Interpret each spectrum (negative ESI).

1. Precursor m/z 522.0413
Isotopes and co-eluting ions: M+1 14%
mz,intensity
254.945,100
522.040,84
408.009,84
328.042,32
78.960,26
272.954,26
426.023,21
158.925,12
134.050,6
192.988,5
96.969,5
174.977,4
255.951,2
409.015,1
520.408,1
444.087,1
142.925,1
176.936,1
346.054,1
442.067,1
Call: Ion C15H18N5O12P2-, likely [M-H]- of C15H19N5O12P2; structure open. Class: Purine nucleotides. Estimated probability 0.99. Elutes at 435 s.
Chance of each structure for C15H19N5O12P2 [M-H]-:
Nc1ncnc2c1ncn2C1OC(COP(=O)(O)OP(=O)(O)OCC2C=CC(=O)O2)C(O)C1O (in silico), p=0.16
something else, p=0.84
Annotated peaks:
78.960 O3P-
96.969 H2O4P-
426.023 C10H14N5O10P2- (loss of C5H4O2)
522.040 precursor

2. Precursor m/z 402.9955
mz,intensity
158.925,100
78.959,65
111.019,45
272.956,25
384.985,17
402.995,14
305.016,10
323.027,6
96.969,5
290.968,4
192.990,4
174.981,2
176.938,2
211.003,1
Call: [M-H]- of Uridine 5'-diphosphate (C9H14N2O12P2); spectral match. O=c1ccn(C2OC(COP(=O)(O)OP(=O)(O)O)C(O)C2O)c(=O)[nH]1. Belongs to Nucleosides, nucleotides, and analogues > Pyrimidine nucleotides. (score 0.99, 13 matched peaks). Elutes at 439 s.
Annotated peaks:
78.959 O3P- metaphosphate
96.969 H2O4P- dihydrogen phosphate
111.019 C4H3N2O2-
174.981 C5H4O5P-
192.990 C5H6O6P-
305.016 C9H10N2O8P- (loss of H3PO4)
323.027 C9H12N2O9P- (loss of HPO3)
384.985 C9H11N2O11P2- (loss of H2O)
402.995 precursor

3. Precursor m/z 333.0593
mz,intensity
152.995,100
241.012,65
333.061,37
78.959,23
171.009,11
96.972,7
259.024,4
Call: Ion C9H18O11P-, likely [M-H]- of C9H19O11P; structure open. Class: Glycerophospholipids. Estimated probability 1.00. Elutes at 439 s.
Chance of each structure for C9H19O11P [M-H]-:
Glycerylphosphoinositol, O=P(O)(OCC(O)CO)OC1C(O)C(O)C(O)C(O)C1O, p=0.49
O=P(O)(OCC(O)CO)OC1OC(CO)C(O)C(O)C1O, p=0.07
O=P(O)(OC(CO)CO)OC1C(O)C(O)C(O)C(O)C1O (in silico), p=0.03
something else, p=0.41
Annotated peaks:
78.959 O3P-
152.995 C3H6O5P- (loss of C6H12O6)
241.012 C6H10O8P- (loss of C3H8O3)
333.061 precursor

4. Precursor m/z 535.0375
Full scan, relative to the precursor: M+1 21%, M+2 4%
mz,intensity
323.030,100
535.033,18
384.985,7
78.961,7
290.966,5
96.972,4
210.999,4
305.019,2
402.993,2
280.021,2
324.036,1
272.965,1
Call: Ion C14H21N2O16P2-, likely [M-H]- of C14H22N2O16P2; structure open. Class: Pyrimidine nucleotides. Estimated probability 1.00. Elutes at 444 s.
Chance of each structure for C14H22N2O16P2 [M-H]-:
UDP-xylose, O=c1nc(O)ccn1C1OC(COP(=O)(O)OP(=O)(O)OC2OCC(O)C(O)C2O)C(O)C1O, p=0.30
O=c1ccn(C2OC(COP(=O)(O)OP(=O)(O)OC3OC(CO)C(O)C3O)C(O)C2O)c(=O)[nH]1, p=0.21
Uridine 5'-(alpha-apio-furanosyl pyrophosphate), O=c1ccn(C2OC(COP(=O)(O)OP(=O)(O)OC3OCC(O)(CO)C3O)C(O)C2O)c(=O)[nH]1, p=0.07
O=c1ccn(C2OC(COP(=O)(O)OP(=O)(O)OCC3OC(O)C(O)C3O)C(O)C2O)c(=O)[nH]1, p=0.03
something else, p=0.39
Annotated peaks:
384.985 C9H11N2O11P2- (loss of C5H10O5)
535.033 precursor

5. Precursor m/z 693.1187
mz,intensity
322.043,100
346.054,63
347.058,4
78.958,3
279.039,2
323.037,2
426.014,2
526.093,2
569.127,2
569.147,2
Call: The ion is C20H27N10O14P2-. Class: Purine nucleotides. Another ion of the same compound would help confirm this. Estimated probability 0.97. Elutes at 448 s.

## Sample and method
Sample origin: Homo sapiens
Acquired on: ABI Sciex 6600 TripleTOF
Strain: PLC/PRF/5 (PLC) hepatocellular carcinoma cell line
Material: Cultured cells
Genotype: wild type
This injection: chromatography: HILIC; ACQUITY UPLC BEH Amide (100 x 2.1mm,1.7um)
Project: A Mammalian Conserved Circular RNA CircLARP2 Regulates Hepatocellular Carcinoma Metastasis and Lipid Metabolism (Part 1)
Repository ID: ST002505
